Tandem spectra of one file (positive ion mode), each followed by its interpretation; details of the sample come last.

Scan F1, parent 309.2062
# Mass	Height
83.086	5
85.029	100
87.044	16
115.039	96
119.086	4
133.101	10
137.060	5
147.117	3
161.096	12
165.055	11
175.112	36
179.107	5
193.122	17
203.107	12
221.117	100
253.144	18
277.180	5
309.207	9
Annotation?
Likely formula C18H28O4 ([M+H]+, ion C18H29O4+). tR 10.3 min.
Annotated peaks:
- 83.086 C6H11+
- 85.029 C4H5O2+
- 87.044 C4H7O2+
- 115.039 C5H7O3+ (C13H22O lost)
- 137.060 C8H9O2+ (C10H20O2 lost)
- 161.096 C11H13O+ (C7H16O3 lost)
- 165.055 C9H9O3+ (C9H20O lost)
- 175.112 C12H15O+ (C6H14O3 lost)
- 179.107 C11H15O2+ (C7H14O2 lost)
- 193.122 C12H17O2+ (C6H12O2 lost)
- 221.117 C13H17O3+ (C5H12O lost)
- 253.144 C14H21O4+ (C4H8 lost)
- 277.180 C17H25O3+ (CH4O lost)
- 309.207 C18H29O4+ precursor

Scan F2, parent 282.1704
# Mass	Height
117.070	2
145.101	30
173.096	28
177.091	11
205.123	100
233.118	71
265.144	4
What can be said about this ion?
Ion formula C15H24NO4+; adduct and structure open. tR 9.7 min.
Annotated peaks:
- 145.101 C11H13+ (C4H11NO4 lost)
- 173.096 C12H13O+ (C3H11NO3 lost)
- 177.091 C11H13O2+ (C4H11NO2 lost)
- 205.123 C13H17O2+ (C2H7NO2 lost)
- 233.118 C14H17O3+ (CH7NO lost)
- 265.144 C15H21O4+ (NH3 lost)

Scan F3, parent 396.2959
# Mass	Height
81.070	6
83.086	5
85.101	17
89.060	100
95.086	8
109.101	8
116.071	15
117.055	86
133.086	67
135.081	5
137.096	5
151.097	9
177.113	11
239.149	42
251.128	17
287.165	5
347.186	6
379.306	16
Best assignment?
Likely formula C19H38O7 ([M+NH4]+, ion C19H42NO7+). Class: Carboxylic acids and derivatives. tR 10.3 min.
Annotated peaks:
- 81.070 C6H9+
- 83.086 C6H11+
- 85.101 C6H13+
- 89.060 C4H9O2+
- 95.086 C7H11+
- 109.101 C8H13+
- 117.055 C5H9O3+
- 135.081 C9H11O+
- 137.096 C9H13O+
- 151.097 C6H15O4+
- 177.113 C8H17O4+
- 239.149 C10H23O6+ (C9H19NO lost)
Chance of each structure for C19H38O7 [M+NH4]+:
- CCCCCCCCOCCOCCOCCOCCOCC(=O)OC (0.35)
- none of these (0.65)

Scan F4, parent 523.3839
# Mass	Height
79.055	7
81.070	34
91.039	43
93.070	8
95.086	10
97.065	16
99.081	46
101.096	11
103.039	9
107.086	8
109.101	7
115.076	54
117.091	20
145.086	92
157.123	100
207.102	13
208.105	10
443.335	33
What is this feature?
Ion formula C27H55O9+; adduct and structure open. This ion alone may not settle the call. tR 10.0 min.
Annotated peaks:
- 79.055 C6H7+
- 81.070 C6H9+
- 91.039 C3H7O3+
- 93.070 C7H9+
- 95.086 C7H11+
- 97.065 C6H9O+
- 99.081 C6H11O+
- 101.096 C6H13O+
- 103.039 C4H7O3+
- 107.086 C8H11+
- 109.101 C8H13+
- 115.076 C6H11O2+
- 117.091 C6H13O2+
- 145.086 C7H13O3+
- 157.123 C9H17O2+
- 207.102 C12H15O3+

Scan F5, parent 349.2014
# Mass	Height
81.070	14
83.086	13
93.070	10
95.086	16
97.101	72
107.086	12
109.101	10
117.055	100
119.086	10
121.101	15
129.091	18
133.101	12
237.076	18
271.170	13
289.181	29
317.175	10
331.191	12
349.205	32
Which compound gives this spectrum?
Ion formula C20H29O5+; adduct and structure open. tR 9.7 min.
Annotated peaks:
- 81.070 C6H9+
- 83.086 C6H11+
- 93.070 C7H9+
- 95.086 C7H11+
- 97.101 C7H13+
- 107.086 C8H11+
- 109.101 C8H13+
- 117.055 C5H9O3+
- 119.086 C9H11+
- 121.101 C9H13+
- 129.091 C7H13O2+
- 237.076 C12H13O5+ (C8H16 lost)
- 271.170 C18H23O2+ (C2H6O3 lost)
- 289.181 C18H25O3+ (C2H4O2 lost)
- 317.175 C19H25O4+ (CH4O lost)
- 331.191 C20H27O4+ (H2O lost)
- 349.205 C20H29O5+ precursor

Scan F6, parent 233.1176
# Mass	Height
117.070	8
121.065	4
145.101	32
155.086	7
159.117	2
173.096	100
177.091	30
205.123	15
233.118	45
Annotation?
Level 3: related to the [M+H-H2O]+ ion of Ibuprofen carboxy acid, CC(Cc1ccc(C(C)C(=O)O)cc1)C(=O)O, with +CH2 (+14.0157 Da). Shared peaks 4, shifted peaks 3. That gives C14H17O3+. Reads as one more CH2 (methylated form or homolog). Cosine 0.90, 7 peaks. Co-elutes with F2, which gives this ion as a fragment: possibly formed in the source. tR 9.7 min.
Annotated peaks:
- 117.070 C9H9+ (C5H8O3 lost)
- 121.065 C8H9O+ (C6H8O2 lost)
- 145.101 C11H13+ (C3H4O3 lost)
- 155.086 C12H11+ (C2H6O3 lost)
- 159.117 C12H15+ (C2H2O3 lost)
- 173.096 C12H13O+ (C2H4O2 lost)
- 177.091 C11H13O2+ (C3H4O lost)
- 205.123 C13H17O2+ (CO lost)
- 233.118 C14H17O3+ precursor

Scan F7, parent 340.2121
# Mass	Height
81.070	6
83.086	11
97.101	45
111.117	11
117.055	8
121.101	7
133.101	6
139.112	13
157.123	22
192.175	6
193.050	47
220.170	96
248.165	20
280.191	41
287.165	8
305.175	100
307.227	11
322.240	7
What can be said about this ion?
Ion formula C18H30NO5+; adduct and structure open. tR 9.6 min.
Annotated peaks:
- 81.070 C6H9+
- 83.086 C6H11+
- 97.101 C7H13+
- 111.117 C8H15+
- 117.055 C5H9O3+
- 121.101 C9H13+
- 139.112 C9H15O+
- 157.123 C9H17O2+ (C9H13NO3 lost)
- 192.175 C13H22N+ (C5H8O5 lost)
- 220.170 C14H22NO+ (C4H8O4 lost)
- 248.165 C15H22NO2+ (C3H8O3 lost)
- 280.191 C16H26NO3+ (C2H4O2 lost)
- 287.165 C18H23O3+ (2 H2O + NH3 lost)
- 305.175 C18H25O4+ (H2O + NH3 lost)

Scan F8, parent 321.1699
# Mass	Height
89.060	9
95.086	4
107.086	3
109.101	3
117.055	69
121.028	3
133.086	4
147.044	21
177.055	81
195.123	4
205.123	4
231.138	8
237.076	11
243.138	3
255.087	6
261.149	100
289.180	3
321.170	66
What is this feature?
Ion formula C18H25O5+; adduct and structure open. tR 10.0 min.
Annotated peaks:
- 117.055 C5H9O3+
- 147.044 C9H7O2+ (C9H18O3 lost)
- 177.055 C10H9O3+ (C8H16O2 lost)
- 231.138 C15H19O2+ (C3H6O3 lost)
- 237.076 C12H13O5+ (C6H12 lost)
- 261.149 C16H21O3+ (C2H4O2 lost)
- 321.170 C18H25O5+ precursor

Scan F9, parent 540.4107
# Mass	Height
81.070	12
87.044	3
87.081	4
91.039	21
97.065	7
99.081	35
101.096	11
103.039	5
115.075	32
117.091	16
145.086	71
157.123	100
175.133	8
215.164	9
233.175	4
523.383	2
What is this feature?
Likely formula C27H54O9 ([M+NH4]+, ion C27H58NO9+). tR 10.0 min.
Annotated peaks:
- 81.070 C6H9+
- 91.039 C3H7O3+
- 97.065 C6H9O+
- 99.081 C6H11O+
- 101.096 C6H13O+
- 103.039 C4H7O3+
- 115.075 C6H11O2+
- 117.091 C6H13O2+
- 145.086 C7H13O3+
- 157.123 C9H17O2+
- 175.133 C9H19O3+
- 215.164 C12H23O3+
Chance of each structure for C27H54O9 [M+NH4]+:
- C=CCOCC(C)OCC(C)OCC(C)OCC(C)OCC(C)OCC(C)OCC(C)OCC(C)O (in silico) (0.20)
- none of these (0.80)

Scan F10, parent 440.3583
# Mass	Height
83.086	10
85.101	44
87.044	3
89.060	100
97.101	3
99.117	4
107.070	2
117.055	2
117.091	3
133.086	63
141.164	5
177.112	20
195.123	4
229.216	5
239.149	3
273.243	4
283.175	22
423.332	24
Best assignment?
Likely formula C22H46O7 ([M+NH4]+, ion C22H50NO7+). Class: Organooxygen compounds. tR 10.1 min.
Annotated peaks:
- 83.086 C6H11+
- 85.101 C6H13+
- 89.060 C4H9O2+
- 99.117 C7H15+
- 141.164 C10H21+
- 177.112 C8H17O4+
- 229.216 C14H29O2+
- 283.175 C12H27O7+ (C10H23N lost)
- 423.332 C22H47O7+ (NH3 lost)
Chance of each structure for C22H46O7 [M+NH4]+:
- CCCCCCCCCCOCCOCCOCCOCCOCCOCCO (0.45)
- CC(C)CCCCCCCOCCOCCOCCOCCOCCOCCO (0.06)
- none of these (0.49)

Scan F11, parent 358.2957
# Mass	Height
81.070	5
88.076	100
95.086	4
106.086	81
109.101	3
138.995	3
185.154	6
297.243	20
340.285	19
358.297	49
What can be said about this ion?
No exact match. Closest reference: Lauryl diethanolamide, CCCCCCCCCCCC(=O)N(CCO)CCO ([M+H]+ 288.2533), shifted by +70.0419 (+C4H6O). (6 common, 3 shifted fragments) Ion C20H40NO4+, neutral C20H39NO4. Treat the relationship as a lead only. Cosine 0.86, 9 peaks. tR 9.7 min.
Annotated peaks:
- 81.070 C6H9+
- 88.076 C4H10NO+
- 95.086 C7H11+
- 106.086 C4H12NO2+
- 109.101 C8H13+
- 297.243 C18H33O3+ (C2H7NO lost)
- 340.285 C20H38NO3+ (H2O lost)
- 358.297 C20H40NO4+ precursor

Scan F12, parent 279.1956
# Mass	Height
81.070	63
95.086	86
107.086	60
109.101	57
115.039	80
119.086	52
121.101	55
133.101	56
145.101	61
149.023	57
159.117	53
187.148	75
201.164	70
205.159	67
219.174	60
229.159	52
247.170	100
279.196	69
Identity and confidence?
Ion formula C17H27O3+; adduct and structure open. tR 10.2 min.
Annotated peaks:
- 81.070 C6H9+ (C11H18O3 lost)
- 95.086 C7H11+ (C10H16O3 lost)
- 107.086 C8H11+ (C9H16O3 lost)
- 109.101 C8H13+ (C9H14O3 lost)
- 115.039 C5H7O3+ (C12H20 lost)
- 119.086 C9H11+ (C8H16O3 lost)
- 121.101 C9H13+ (C8H14O3 lost)
- 145.101 C11H13+ (C6H14O3 lost)
- 159.117 C12H15+ (C5H12O3 lost)
- 187.148 C14H19+ (C3H8O3 lost)
- 201.164 C15H21+ (C2H6O3 lost)
- 205.159 C14H21O+ (C3H6O2 lost)
- 219.174 C15H23O+ (C2H4O2 lost)
- 229.159 C16H21O+ (CH6O2 lost)
- 247.170 C16H23O2+ (CH4O lost)
- 279.196 C17H27O3+ precursor

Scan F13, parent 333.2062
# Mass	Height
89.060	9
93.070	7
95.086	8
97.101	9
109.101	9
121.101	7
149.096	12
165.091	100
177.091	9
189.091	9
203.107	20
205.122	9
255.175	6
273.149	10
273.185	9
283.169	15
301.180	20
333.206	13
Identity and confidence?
Ion formula C20H29O4+; adduct and structure open. tR 9.9 min.
Annotated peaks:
- 93.070 C7H9+
- 95.086 C7H11+
- 97.101 C7H13+
- 109.101 C8H13+
- 121.101 C9H13+
- 149.096 C10H13O+ (C10H16O3 lost)
- 165.091 C10H13O2+ (C10H16O2 lost)
- 177.091 C11H13O2+ (C9H16O2 lost)
- 189.091 C12H13O2+ (C8H16O2 lost)
- 203.107 C13H15O2+ (C7H14O2 lost)
- 205.122 C13H17O2+ (C7H12O2 lost)
- 255.175 C18H23O+ (C2H6O3 lost)
- 273.149 C17H21O3+ (C3H8O lost)
- 273.185 C18H25O2+ (C2H4O2 lost)
- 283.169 C19H23O2+ (CH6O2 lost)
- 301.180 C19H25O3+ (CH4O lost)
- 333.206 C20H29O4+ precursor

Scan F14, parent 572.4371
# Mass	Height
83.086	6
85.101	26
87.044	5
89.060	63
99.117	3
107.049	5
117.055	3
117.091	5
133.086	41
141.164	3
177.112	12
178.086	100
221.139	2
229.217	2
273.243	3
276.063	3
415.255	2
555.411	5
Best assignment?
Ion formula C28H62NO10+; adduct and structure open. Class: Organooxygen compounds. tR 10.1 min.
Annotated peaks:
- 83.086 C6H11+
- 85.101 C6H13+
- 87.044 C4H7O2+
- 89.060 C4H9O2+
- 107.049 C7H7O+
- 117.091 C6H13O2+
- 177.112 C8H17O4+
- 178.086 C10H12NO2+
- 555.411 C28H59O10+ (NH3 lost)

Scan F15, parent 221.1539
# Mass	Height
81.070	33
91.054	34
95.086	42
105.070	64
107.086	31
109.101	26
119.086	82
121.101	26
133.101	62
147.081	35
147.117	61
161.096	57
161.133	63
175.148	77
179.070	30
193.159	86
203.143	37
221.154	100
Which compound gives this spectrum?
Ion formula C14H21O2+; adduct and structure open. tR 9.9 min.
Annotated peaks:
- 81.070 C6H9+ (C8H12O2 lost)
- 91.054 C7H7+ (C7H14O2 lost)
- 95.086 C7H11+ (C7H10O2 lost)
- 105.070 C8H9+ (C6H12O2 lost)
- 107.086 C8H11+ (C6H10O2 lost)
- 109.101 C8H13+ (C6H8O2 lost)
- 119.086 C9H11+ (C5H10O2 lost)
- 121.101 C9H13+ (C5H8O2 lost)
- 147.081 C10H11O+ (C4H10O lost)
- 147.117 C11H15+ (C3H6O2 lost)
- 161.096 C11H13O+ (C3H8O lost)
- 161.133 C12H17+ (C2H4O2 lost)
- 175.148 C13H19+ (CH2O2 lost)
- 193.159 C13H21O+ (CO lost)
- 203.143 C14H19O+ (H2O lost)
- 221.154 C14H21O2+ precursor

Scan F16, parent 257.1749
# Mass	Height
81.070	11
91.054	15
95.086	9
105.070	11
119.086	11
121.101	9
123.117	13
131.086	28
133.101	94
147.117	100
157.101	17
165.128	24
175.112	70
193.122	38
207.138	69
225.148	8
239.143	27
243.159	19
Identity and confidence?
Likely formula C14H24O4 ([M+H]+, ion C14H25O4+). tR 10.2 min.
Annotated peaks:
- 81.070 C6H9+ (C8H16O4 lost)
- 91.054 C7H7+ (C7H18O4 lost)
- 95.086 C7H11+ (C7H14O4 lost)
- 105.070 C8H9+ (C6H16O4 lost)
- 119.086 C9H11+ (C5H14O4 lost)
- 121.101 C9H13+ (C5H12O4 lost)
- 123.117 C9H15+ (C5H10O4 lost)
- 131.086 C10H11+ (C4H14O4 lost)
- 147.117 C11H15+ (C3H10O4 lost)
- 157.101 C12H13+ (C2H12O4 lost)
- 165.128 C11H17O+ (C3H8O3 lost)
- 175.112 C12H15O+ (C2H10O3 lost)
- 193.122 C12H17O2+ (C2H8O2 lost)
- 207.138 C13H19O2+ (CH6O2 lost)
- 225.148 C13H21O3+ (CH4O lost)
- 243.159 C13H23O4+ (CH2 lost)
Chance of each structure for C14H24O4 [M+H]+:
- dimethyl (E)-dodec-2-enedioate, COC(=O)C=CCCCCCCCCC(=O)OC (0.16)
- dimethyl (E)-5,6-dimethyldec-5-enedioate, COC(=O)CCCC(C)=C(C)CCCC(=O)OC (0.05)
- dimethyl 6-methylideneundecanedioate, C=C(CCCCC(=O)OC)CCCCC(=O)OC (0.03)
- none of these (0.76)

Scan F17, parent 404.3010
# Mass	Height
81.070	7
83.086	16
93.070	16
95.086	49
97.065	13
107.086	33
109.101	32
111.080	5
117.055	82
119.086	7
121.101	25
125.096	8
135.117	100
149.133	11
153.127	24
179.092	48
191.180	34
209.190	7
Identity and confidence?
Likely formula C21H38O6 ([M+NH4]+, ion C21H42NO6+). tR 10.3 min.
Annotated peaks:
- 81.070 C6H9+
- 83.086 C6H11+
- 93.070 C7H9+
- 95.086 C7H11+
- 97.065 C6H9O+
- 107.086 C8H11+
- 109.101 C8H13+
- 111.080 C7H11O+
- 117.055 C5H9O3+
- 119.086 C9H11+
- 121.101 C9H13+
- 125.096 C8H13O+
- 135.117 C10H15+
- 149.133 C11H17+
- 153.127 C10H17O+
- 179.092 C7H15O5+
- 191.180 C14H23+
- 209.190 C14H25O+ (C7H17NO5 lost)

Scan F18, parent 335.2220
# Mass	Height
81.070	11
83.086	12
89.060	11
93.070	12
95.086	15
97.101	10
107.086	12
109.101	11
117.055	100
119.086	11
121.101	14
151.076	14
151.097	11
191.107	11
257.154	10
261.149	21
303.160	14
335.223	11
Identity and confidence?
Ion formula C20H31O4+; adduct and structure open. tR 9.8 min.
Annotated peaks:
- 81.070 C6H9+
- 83.086 C6H11+
- 93.070 C7H9+
- 95.086 C7H11+
- 97.101 C7H13+
- 107.086 C8H11+
- 109.101 C8H13+
- 117.055 C5H9O3+
- 119.086 C9H11+
- 121.101 C9H13+
- 151.076 C9H11O2+ (C11H20O2 lost)
- 151.097 C6H15O4+ (C14H16 lost)
- 191.107 C12H15O2+ (C8H16O2 lost)
- 257.154 C17H21O2+ (C3H10O2 lost)
- 261.149 C16H21O3+ (C4H10O lost)
- 335.223 C20H31O4+ precursor

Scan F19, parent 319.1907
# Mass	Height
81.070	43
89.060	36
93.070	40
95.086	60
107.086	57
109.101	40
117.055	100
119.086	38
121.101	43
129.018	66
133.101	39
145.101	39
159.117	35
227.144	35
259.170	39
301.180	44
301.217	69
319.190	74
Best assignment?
Ion formula C19H27O4+; adduct and structure open. tR 9.8 min.
Annotated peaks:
- 81.070 C6H9+
- 93.070 C7H9+
- 95.086 C7H11+
- 107.086 C8H11+
- 109.101 C8H13+
- 117.055 C5H9O3+
- 119.086 C9H11+
- 121.101 C9H13+ (C10H14O4 lost)
- 129.018 C5H5O4+ (C14H22 lost)
- 145.101 C11H13+ (C8H14O4 lost)
- 159.117 C12H15+ (C7H12O4 lost)
- 227.144 C16H19O+ (C3H8O3 lost)
- 259.170 C17H23O2+ (C2H4O2 lost)
- 301.180 C19H25O3+ (H2O lost)
- 319.190 C19H27O4+ precursor

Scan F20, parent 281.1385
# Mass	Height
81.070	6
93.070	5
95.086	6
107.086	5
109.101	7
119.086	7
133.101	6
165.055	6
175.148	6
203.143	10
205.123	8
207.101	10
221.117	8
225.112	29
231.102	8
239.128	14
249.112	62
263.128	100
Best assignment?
Likely formula C15H20O5 ([M+H]+, ion C15H21O5+). tR 10.0 min.
Annotated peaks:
- 81.070 C6H9+
- 93.070 C7H9+ (C8H12O5 lost)
- 95.086 C7H11+ (C8H10O5 lost)
- 107.086 C8H11+ (C7H10O5 lost)
- 109.101 C8H13+ (C7H8O5 lost)
- 119.086 C9H11+ (C6H10O5 lost)
- 165.055 C9H9O3+ (C6H12O2 lost)
- 175.148 C13H19+ (C2H2O5 lost)
- 203.143 C14H19O+ (CH2O4 lost)
- 205.123 C13H17O2+ (C2H4O3 lost)
- 207.101 C12H15O3+ (C3H6O2 lost)
- 221.117 C13H17O3+ (C2H4O2 lost)
- 225.112 C12H17O4+ (C3H4O lost)
- 231.102 C14H15O3+ (CH6O2 lost)
- 239.128 C13H19O4+ (C2H2O lost)
- 249.112 C14H17O4+ (CH4O lost)
- 263.128 C15H19O4+ (H2O lost)

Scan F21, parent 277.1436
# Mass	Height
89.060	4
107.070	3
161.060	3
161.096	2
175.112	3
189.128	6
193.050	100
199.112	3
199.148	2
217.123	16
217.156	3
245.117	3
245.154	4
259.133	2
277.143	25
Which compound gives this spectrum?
Ion formula C16H21O4+; adduct and structure open. tR 9.9 min.
Annotated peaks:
- 189.128 C13H17O+ (C3H4O3 lost)
- 193.050 C10H9O4+ (C6H12 lost)
- 217.123 C14H17O2+ (C2H4O2 lost)
- 277.143 C16H21O4+ precursor

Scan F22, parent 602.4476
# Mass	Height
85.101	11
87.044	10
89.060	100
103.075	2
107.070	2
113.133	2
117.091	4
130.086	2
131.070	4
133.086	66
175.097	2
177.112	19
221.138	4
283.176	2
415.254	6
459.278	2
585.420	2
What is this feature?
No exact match. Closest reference: Polidocanol, CCCCCCCCCCCCOCCOCCOCCOCCOCCOCCOCCOCCOCCO ([M+NH4]+ 600.4681), shifted by +1.9793 (+O -CH2). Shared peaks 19, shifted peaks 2. Ion C29H64NO11+, neutral C29H60O11. The link is tentative. tR 9.9 min.
Annotated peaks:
- 85.101 C6H13+
- 87.044 C4H7O2+
- 89.060 C4H9O2+
- 107.070 C4H11O3+
- 113.133 C8H17+
- 117.091 C6H13O2+
- 131.070 C6H11O3+
- 175.097 C8H15O4+
- 177.112 C8H17O4+
- 221.138 C10H21O5+
- 283.176 C12H27O7+
- 415.254 C18H39O10+ (C11H25NO lost)
- 585.420 C29H61O11+ (NH3 lost)

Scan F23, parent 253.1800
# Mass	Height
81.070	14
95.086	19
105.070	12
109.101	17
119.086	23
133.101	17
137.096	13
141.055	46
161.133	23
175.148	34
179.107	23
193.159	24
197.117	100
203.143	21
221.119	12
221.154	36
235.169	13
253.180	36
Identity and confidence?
Likely formula C15H24O3 ([M+H]+, ion C15H25O3+). tR 10.0 min.
Annotated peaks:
- 81.070 C6H9+ (C9H16O3 lost)
- 95.086 C7H11+ (C8H14O3 lost)
- 105.070 C8H9+ (C7H16O3 lost)
- 109.101 C8H13+ (C7H12O3 lost)
- 119.086 C9H11+ (C6H14O3 lost)
- 137.096 C9H13O+ (C6H12O2 lost)
- 141.055 C7H9O3+ (C8H16 lost)
- 161.133 C12H17+ (C3H8O3 lost)
- 175.148 C13H19+ (C2H6O3 lost)
- 179.107 C11H15O2+ (C4H10O lost)
- 193.159 C13H21O+ (C2H4O2 lost)
- 197.117 C11H17O3+ (C4H8 lost)
- 203.143 C14H19O+ (CH6O2 lost)
- 221.154 C14H21O2+ (CH4O lost)
- 235.169 C15H23O2+ (H2O lost)
- 253.180 C15H25O3+ precursor

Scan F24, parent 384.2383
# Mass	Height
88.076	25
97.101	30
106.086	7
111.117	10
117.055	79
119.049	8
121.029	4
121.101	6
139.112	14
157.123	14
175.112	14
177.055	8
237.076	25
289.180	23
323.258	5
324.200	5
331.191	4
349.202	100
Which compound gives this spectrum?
Ion formula C20H34NO6+; adduct and structure open. tR 9.8 min.
Annotated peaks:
- 97.101 C7H13+
- 111.117 C8H15+
- 117.055 C5H9O3+
- 119.049 C8H7O+
- 121.029 C7H5O2+
- 121.101 C9H13+
- 139.112 C9H15O+
- 157.123 C9H17O2+
- 175.112 C12H15O+
- 177.055 C10H9O3+
- 289.180 C18H25O3+ (C2H9NO3 lost)
- 331.191 C20H27O4+ (2 H2O + NH3 lost)
- 349.202 C20H29O5+ (H2O + NH3 lost)

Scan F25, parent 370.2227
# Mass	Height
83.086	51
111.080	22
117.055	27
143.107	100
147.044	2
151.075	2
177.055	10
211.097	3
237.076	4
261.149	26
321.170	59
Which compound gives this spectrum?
Ion formula C19H32NO6+; adduct and structure open. tR 10.0 min.
Annotated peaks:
- 83.086 C6H11+
- 111.080 C7H11O+
- 117.055 C5H9O3+
- 143.107 C8H15O2+
- 177.055 C10H9O3+ (C9H23NO3 lost)
- 261.149 C16H21O3+ (C3H11NO3 lost)
- 321.170 C18H25O5+ (CH7NO lost)

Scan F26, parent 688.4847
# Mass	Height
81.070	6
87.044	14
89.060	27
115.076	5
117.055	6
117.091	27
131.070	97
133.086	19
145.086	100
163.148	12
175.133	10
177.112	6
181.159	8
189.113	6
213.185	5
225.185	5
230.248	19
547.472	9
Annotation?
Likely formula C33H66O13 ([M+NH4]+, ion C33H70NO13+). tR 9.9 min.
Annotated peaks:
- 81.070 C6H9+
- 87.044 C4H7O2+
- 89.060 C4H9O2+
- 115.076 C6H11O2+
- 117.055 C5H9O3+
- 117.091 C6H13O2+
- 131.070 C6H11O3+
- 145.086 C7H13O3+
- 163.148 C12H19+
- 175.133 C9H19O3+
- 177.112 C8H17O4+
- 181.159 C12H21O+
- 189.113 C9H17O4+
- 213.185 C13H25O2+
- 225.185 C14H25O2+
- 230.248 C14H32NO+

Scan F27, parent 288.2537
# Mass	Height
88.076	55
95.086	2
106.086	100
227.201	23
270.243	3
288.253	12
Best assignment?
[M+H]+ of C16H33NO3: Lauryl diethanolamide, CCCCCCCCCCCC(=O)N(CCO)CCO, or an isomer much like it. Class: Fatty Acyls. tR 9.7 min.
Annotated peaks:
- 88.076 C4H10NO+
- 106.086 C4H12NO2+ (C12H22O lost)
- 227.201 C14H27O2+ (C2H7NO lost)
- 288.253 C16H34NO3+ precursor
Chance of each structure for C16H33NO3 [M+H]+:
- Lauryl diethanolamide, CCCCCCCCCCCC(=O)N(CCO)CCO (0.16)
- none of these (0.84)

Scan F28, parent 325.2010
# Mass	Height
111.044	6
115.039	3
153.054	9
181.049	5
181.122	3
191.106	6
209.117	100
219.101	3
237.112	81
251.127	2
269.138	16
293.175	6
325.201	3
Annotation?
Likely formula C18H28O5 ([M+H]+, ion C18H29O5+). tR 10.1 min.
Annotated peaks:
- 111.044 C6H7O2+
- 153.054 C8H9O3+ (C10H20O2 lost)
- 181.049 C9H9O4+ (C9H20O lost)
- 191.106 C12H15O2+ (C6H14O3 lost)
- 209.117 C12H17O3+ (C6H12O2 lost)
- 237.112 C13H17O4+ (C5H12O lost)
- 269.138 C14H21O5+ (C4H8 lost)
- 293.175 C17H25O4+ (CH4O lost)
- 325.201 C18H29O5+ precursor

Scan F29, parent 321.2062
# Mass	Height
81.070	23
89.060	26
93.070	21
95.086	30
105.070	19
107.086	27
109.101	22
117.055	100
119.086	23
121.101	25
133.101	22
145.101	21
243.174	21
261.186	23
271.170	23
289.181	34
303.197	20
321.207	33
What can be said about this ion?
Ion formula C19H29O4+; adduct and structure open. tR 9.9 min.
Annotated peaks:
- 81.070 C6H9+
- 93.070 C7H9+
- 95.086 C7H11+
- 105.070 C8H9+
- 107.086 C8H11+
- 109.101 C8H13+
- 117.055 C5H9O3+
- 119.086 C9H11+
- 121.101 C9H13+
- 145.101 C11H13+ (C8H16O4 lost)
- 243.174 C17H23O+ (C2H6O3 lost)
- 261.186 C17H25O2+ (C2H4O2 lost)
- 271.170 C18H23O2+ (CH6O2 lost)
- 289.181 C18H25O3+ (CH4O lost)
- 303.197 C19H27O3+ (H2O lost)
- 321.207 C19H29O4+ precursor

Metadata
Source given for the study: environmental samples
MS platform: Q Exactive
This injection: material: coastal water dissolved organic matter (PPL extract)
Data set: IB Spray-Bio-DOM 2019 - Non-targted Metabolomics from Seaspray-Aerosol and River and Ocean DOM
